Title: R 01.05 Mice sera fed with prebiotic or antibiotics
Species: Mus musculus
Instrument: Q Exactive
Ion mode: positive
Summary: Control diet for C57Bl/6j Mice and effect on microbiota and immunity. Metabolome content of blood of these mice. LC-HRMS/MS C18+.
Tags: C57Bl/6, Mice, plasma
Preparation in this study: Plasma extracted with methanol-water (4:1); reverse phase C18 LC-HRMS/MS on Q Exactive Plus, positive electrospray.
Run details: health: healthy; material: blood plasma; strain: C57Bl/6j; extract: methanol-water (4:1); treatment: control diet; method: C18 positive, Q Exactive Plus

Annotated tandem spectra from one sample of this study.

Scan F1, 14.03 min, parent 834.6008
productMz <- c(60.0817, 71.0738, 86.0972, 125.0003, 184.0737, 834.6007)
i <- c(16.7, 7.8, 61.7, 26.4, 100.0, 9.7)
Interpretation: Fragment formulas: 184.0737 C5H15NO4P+, 125.0003 C2H6O4P+, 86.0972 C5H12N+, 60.0817 C3H10N+. Lipid PC 40:6 (C48H84NO8P, [M+H]+); chains and positions are not fixed.

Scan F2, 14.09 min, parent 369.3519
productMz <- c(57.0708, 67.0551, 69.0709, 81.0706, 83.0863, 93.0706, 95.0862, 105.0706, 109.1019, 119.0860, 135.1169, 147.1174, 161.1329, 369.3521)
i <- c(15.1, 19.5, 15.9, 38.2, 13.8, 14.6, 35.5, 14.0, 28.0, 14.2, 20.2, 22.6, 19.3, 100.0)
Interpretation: Peaks explained: 147.1174 C11H15+, 135.1169 C10H15+, 109.1019 C8H13+, 95.0862 C7H11+, 81.0706 C6H9+, 67.0551 C5H7+. Ion formula C27H45+; adduct and structure open. Class: Steroids and steroid derivatives.

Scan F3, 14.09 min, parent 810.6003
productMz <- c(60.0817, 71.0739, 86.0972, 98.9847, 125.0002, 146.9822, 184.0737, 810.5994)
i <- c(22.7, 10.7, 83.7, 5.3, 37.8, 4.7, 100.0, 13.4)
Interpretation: Peaks explained: 184.0737 C5H15NO4P+, 125.0002 C2H6O4P+, 86.0972 C5H12N+. C46H85NO8P+; most likely C46H84NO8P as [M+H]+. No structure assigned. Class: Glycerophospholipids.

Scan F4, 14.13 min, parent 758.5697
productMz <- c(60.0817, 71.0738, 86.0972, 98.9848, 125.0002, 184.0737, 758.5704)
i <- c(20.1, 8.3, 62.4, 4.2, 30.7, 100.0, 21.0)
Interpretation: Assigned ions: 184.0737 C5H15NO4P+, 86.0972 C5H12N+. phosphatidylcholine; PC 34:2; C42H80NO8P; [M+H]+.

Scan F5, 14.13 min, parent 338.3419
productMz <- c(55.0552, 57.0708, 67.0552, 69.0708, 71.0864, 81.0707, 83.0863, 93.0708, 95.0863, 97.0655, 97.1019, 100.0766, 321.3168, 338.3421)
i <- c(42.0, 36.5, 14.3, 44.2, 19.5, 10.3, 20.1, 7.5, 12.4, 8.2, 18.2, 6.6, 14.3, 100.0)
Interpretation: C22H44NO+; most likely C22H43NO as [M+H]+. No structure assigned. Class: Fatty Acyls.

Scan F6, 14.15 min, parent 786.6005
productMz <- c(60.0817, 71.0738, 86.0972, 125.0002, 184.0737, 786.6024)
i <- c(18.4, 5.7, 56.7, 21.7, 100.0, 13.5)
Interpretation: Fragments: 184.0737 C5H15NO4P+, 125.0002 C2H6O4P+, 86.0972 C5H12N+, 60.0817 C3H10N+. Fragments are those of a phosphatidylcholine. Mass fits PC 36:2, C44H84NO8P, as [M+H]+.

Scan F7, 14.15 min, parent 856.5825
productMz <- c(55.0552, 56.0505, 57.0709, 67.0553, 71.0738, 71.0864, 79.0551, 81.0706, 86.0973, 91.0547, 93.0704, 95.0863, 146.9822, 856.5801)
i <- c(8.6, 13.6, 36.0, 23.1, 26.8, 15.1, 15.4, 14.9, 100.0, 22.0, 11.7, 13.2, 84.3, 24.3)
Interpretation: Fragment formulas: 146.9822 C2H5NaO4P+, 86.0973 C5H12N+, 67.0553 C5H7+, 57.0709 C4H9+. Lipid PC 40:6 (C48H84NO8P, [M+Na]+); chains and positions are not fixed.

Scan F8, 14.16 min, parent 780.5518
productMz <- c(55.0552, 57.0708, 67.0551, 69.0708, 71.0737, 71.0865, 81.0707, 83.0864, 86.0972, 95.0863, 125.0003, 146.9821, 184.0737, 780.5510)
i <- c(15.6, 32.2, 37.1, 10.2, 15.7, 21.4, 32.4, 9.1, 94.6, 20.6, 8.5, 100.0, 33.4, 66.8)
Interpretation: Lipid PC 34:2 (C42H80NO8P, [M+Na]+); chains and positions are not fixed. This ion alone may not settle the call.

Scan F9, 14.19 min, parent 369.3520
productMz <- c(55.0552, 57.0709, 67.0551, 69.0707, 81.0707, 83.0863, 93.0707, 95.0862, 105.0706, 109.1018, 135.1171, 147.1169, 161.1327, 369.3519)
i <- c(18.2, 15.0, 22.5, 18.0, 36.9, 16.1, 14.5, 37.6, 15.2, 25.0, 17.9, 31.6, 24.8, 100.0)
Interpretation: Main product ions: 95.0862 C7H11+, 81.0707 C6H9+. Ion formula C27H45+; adduct and structure open. Class: Steroids and steroid derivatives.

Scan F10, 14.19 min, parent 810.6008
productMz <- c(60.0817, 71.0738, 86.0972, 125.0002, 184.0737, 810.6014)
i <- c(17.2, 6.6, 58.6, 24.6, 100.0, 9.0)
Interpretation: Assigned ions: 184.0737 C5H15NO4P+, 125.0002 C2H6O4P+, 86.0972 C5H12N+. Level 3: PC 38:4 | C46H84NO8P | [M+H]+.

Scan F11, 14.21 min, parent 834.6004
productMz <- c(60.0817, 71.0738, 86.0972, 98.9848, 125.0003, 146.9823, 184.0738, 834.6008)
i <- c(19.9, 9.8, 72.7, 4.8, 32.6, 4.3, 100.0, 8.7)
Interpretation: Fragment formulas: 184.0738 C5H15NO4P+, 125.0003 C2H6O4P+, 98.9848 H4O4P+, 86.0972 C5H12N+, 60.0817 C3H10N+. Lipid PC 40:6 (C48H84NO8P, [M+H]+); chains and positions are not fixed.

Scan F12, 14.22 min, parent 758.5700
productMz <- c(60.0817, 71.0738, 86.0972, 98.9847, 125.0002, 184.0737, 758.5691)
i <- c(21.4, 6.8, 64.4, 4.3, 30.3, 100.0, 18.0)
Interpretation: Main product ions: 184.0737 C5H15NO4P+, 86.0972 C5H12N+. PC 34:2, C42H80NO8P, [M+H]+; phosphatidylcholine by its class-specific fragments. Sum composition; the individual chains are not resolved.

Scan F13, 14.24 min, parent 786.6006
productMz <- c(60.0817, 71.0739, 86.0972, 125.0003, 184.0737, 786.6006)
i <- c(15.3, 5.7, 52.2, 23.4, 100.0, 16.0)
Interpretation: Fragment formulas: 184.0737 C5H15NO4P+, 125.0003 C2H6O4P+, 86.0972 C5H12N+, 60.0817 C3H10N+. Level 3: PC 36:2 | C44H84NO8P | [M+H]+.

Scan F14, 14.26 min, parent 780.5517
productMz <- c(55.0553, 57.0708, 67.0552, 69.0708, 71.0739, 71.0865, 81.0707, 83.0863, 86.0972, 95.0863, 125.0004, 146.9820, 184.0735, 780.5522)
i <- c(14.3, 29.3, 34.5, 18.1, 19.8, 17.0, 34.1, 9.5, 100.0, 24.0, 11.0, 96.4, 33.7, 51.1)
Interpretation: Lipid PC 34:2 (C42H80NO8P, [M+Na]+); chains and positions are not fixed. This ion alone may not settle the call.

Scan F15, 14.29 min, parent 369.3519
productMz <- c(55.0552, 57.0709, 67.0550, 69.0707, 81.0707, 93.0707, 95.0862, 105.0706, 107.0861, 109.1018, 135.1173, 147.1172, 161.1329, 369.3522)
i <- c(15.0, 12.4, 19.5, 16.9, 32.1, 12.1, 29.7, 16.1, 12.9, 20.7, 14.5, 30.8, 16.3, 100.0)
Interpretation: Peaks explained: 147.1172 C11H15+, 109.1018 C8H13+, 95.0862 C7H11+, 81.0707 C6H9+. Ion formula C27H45+; adduct and structure open. Class: Steroids and steroid derivatives.

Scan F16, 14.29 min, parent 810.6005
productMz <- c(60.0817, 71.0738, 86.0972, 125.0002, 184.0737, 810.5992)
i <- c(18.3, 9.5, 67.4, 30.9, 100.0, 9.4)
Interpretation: Fragment formulas: 184.0737 C5H15NO4P+, 125.0002 C2H6O4P+, 86.0972 C5H12N+, 60.0817 C3H10N+. [M+H]+ of PC 38:4, C46H84NO8P (rule-based lipid annotation).

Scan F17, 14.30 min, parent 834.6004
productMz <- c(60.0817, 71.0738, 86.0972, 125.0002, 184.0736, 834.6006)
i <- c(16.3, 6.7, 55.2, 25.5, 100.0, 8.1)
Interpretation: Fragments: 184.0736 C5H15NO4P+, 86.0972 C5H12N+. Lipid PC 40:6 (C48H84NO8P, [M+H]+); chains and positions are not fixed.

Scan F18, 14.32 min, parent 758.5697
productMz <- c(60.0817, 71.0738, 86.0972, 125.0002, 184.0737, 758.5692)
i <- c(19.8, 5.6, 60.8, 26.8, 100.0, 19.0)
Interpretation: Assigned ions: 184.0737 C5H15NO4P+, 125.0002 C2H6O4P+, 86.0972 C5H12N+. PC 34:2, C42H80NO8P, [M+H]+; phosphatidylcholine by its class-specific fragments. Sum composition; the individual chains are not resolved.

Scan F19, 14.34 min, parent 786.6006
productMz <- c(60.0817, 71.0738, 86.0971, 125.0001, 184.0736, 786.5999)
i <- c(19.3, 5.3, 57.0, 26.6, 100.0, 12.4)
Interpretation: Assigned ions: 184.0736 C5H15NO4P+, 125.0001 C2H6O4P+, 86.0971 C5H12N+, 60.0817 C3H10N+. [M+H]+ of PC 36:2, C44H84NO8P (rule-based lipid annotation). Only the total of carbons and double bonds is known.

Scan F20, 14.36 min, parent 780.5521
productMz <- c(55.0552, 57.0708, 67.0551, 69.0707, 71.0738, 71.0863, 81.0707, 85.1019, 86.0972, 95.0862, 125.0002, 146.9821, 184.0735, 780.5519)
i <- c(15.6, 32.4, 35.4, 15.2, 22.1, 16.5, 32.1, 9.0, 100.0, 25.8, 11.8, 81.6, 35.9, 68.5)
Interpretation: Lipid PC 34:2 (C42H80NO8P, [M+Na]+); chains and positions are not fixed. This ion alone may not settle the call.

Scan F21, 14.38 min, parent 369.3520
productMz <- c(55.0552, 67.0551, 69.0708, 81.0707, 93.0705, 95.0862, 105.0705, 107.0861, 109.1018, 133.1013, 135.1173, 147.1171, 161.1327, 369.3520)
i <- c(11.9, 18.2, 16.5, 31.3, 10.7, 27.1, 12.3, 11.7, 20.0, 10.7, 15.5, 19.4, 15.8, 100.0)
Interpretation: Fragment formulas: 95.0862 C7H11+, 81.0707 C6H9+. Ion formula C27H45+; adduct and structure open. Class: Steroids and steroid derivatives.

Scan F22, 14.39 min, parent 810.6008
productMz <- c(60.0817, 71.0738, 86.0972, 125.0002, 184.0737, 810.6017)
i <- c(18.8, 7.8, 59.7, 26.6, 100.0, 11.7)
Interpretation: Fragment formulas: 184.0737 C5H15NO4P+, 125.0002 C2H6O4P+, 86.0972 C5H12N+, 60.0817 C3H10N+. C46H85NO8P+; most likely C46H84NO8P as [M+H]+. No structure assigned. Class: Glycerophospholipids.

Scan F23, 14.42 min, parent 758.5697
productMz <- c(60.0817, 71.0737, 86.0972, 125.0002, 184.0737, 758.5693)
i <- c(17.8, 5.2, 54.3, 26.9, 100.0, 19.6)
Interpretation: Fragment formulas: 184.0737 C5H15NO4P+, 125.0002 C2H6O4P+, 86.0972 C5H12N+, 60.0817 C3H10N+. [M+H]+ of PC 34:2, C42H80NO8P (rule-based lipid annotation).

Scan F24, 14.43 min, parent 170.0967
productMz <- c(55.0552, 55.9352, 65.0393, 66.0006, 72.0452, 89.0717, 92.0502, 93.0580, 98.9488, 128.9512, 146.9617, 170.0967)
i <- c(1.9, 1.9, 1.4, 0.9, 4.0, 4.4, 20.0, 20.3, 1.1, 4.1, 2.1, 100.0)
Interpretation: Ion formula C12H12N+; adduct and structure open. Class: Benzene and substituted derivatives.

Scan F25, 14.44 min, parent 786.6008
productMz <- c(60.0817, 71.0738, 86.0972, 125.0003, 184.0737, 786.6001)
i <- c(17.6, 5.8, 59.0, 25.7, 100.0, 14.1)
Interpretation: Fragments: 184.0737 C5H15NO4P+, 125.0003 C2H6O4P+, 86.0972 C5H12N+. phosphatidylcholine; PC 36:2; C44H84NO8P; [M+H]+. Sum composition; the individual chains are not resolved.

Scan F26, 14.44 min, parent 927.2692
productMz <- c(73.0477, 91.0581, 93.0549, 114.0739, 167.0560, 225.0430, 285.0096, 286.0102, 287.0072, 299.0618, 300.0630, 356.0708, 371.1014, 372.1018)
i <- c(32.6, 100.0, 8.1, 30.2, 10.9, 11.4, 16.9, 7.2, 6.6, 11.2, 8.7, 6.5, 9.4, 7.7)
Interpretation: Unassigned.

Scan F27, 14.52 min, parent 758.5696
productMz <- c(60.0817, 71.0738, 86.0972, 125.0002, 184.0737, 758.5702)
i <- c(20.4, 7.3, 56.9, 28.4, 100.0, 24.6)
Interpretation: Fragments: 184.0737 C5H15NO4P+, 125.0002 C2H6O4P+, 86.0972 C5H12N+, 60.0817 C3H10N+. Lipid: PC 34:2 (C42H80NO8P, [M+H]+).

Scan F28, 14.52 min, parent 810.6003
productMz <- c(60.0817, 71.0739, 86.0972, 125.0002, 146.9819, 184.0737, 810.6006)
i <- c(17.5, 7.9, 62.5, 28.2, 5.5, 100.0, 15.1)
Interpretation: Peaks explained: 184.0737 C5H15NO4P+, 125.0002 C2H6O4P+, 86.0972 C5H12N+, 60.0817 C3H10N+. C46H85NO8P+; most likely C46H84NO8P as [M+H]+. No structure assigned. Class: Glycerophospholipids.

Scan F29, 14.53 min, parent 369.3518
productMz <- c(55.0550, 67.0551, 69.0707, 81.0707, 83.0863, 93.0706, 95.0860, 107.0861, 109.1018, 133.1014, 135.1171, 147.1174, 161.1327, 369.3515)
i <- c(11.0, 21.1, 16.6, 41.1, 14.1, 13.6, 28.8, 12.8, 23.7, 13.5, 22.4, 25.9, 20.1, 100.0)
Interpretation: Fragment formulas: 95.0860 C7H11+, 81.0707 C6H9+. Ion formula C27H45+; adduct and structure open.

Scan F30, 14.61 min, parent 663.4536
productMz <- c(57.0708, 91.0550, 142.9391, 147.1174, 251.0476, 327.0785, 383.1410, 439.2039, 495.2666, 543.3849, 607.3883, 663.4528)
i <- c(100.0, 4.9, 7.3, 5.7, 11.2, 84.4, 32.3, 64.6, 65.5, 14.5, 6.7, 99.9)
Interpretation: No annotation.

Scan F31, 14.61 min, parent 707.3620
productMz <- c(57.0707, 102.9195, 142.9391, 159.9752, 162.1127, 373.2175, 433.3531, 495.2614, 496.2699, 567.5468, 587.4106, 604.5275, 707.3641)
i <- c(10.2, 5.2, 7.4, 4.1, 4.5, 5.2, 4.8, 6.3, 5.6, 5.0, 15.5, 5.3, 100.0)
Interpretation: Not annotated.

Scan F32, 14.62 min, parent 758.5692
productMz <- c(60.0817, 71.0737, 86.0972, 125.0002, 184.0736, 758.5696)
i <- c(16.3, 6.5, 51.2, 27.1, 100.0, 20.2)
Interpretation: Fragments: 184.0736 C5H15NO4P+, 125.0002 C2H6O4P+, 86.0972 C5H12N+, 60.0817 C3H10N+. Level 3: PC 34:2 | C42H80NO8P | [M+H]+.

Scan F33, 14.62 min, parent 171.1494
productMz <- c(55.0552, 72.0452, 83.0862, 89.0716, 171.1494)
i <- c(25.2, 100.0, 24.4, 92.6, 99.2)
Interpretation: Assigned ions: 89.0716 C3H9N2O+, 72.0452 C3H6NO+, 55.0552 C4H7+. C9H19N2O+; most likely C9H18N2O as [M+H]+. No structure assigned.
Candidates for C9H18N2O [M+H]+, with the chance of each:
  3-Cyclohexyl-1,1-dimethylurea, CN(C)C(=O)NC1CCCCC1 0.28
  other 0.72
